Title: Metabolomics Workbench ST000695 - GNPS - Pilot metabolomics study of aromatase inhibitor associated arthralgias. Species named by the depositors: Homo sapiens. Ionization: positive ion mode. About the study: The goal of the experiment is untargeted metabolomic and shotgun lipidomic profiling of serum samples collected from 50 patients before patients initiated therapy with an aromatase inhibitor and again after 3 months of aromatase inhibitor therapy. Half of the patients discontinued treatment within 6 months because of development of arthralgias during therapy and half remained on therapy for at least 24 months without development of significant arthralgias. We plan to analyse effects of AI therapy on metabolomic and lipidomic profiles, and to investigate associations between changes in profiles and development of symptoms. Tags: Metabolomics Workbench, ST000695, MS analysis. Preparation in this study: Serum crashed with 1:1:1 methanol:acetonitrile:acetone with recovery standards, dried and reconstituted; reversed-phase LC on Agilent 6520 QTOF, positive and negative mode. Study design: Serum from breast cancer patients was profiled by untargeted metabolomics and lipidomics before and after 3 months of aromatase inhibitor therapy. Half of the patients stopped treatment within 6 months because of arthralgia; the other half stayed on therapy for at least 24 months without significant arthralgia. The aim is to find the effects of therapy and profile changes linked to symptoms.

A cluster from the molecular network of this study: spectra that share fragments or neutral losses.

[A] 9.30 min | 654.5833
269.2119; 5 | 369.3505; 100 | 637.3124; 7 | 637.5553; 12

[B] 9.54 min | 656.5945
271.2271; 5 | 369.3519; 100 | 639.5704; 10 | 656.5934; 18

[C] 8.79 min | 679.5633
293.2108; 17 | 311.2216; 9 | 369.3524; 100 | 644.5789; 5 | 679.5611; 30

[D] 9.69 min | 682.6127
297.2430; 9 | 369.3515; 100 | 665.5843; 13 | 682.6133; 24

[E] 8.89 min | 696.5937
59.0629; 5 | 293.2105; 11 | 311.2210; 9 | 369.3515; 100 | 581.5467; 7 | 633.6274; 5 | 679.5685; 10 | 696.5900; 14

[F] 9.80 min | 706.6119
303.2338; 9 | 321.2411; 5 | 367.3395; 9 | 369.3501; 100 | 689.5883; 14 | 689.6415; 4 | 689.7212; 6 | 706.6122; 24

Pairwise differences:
D = B +C2H2 (26.0181)
D = A +C2H4 (28.0294)
E = D +O -H2 (13.9810)
F = D +C2 (23.9993)
E = C +H3N (17.0304)

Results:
D: [M+NH4]+ of CE 18:2;O, C45H76O3.
B: Assigned ions: 639.5704 C43H75O3+, 369.3519 C27H45+, 271.2271 C16H31O3+. Best ion formula, uncertain: C43H78NO3+. Likely class: Steroids and steroid derivatives.
A: Fragments: 637.5553 C43H73O3+, 369.3505 C27H45+. Likely formula C43H72O3 ([M+NH4]+, ion C43H76NO3+). Likely class: Steroids and steroid derivatives.
E: Likely formula C45H74O4 ([M+NH4]+, ion C45H78NO4+). Likely class: Steroids and steroid derivatives.
F: [M+NH4]+ of CE 20:4;O, C47H76O3.
C: Composition C45H75O4+; not identified further. Likely class: Steroids and steroid derivatives.
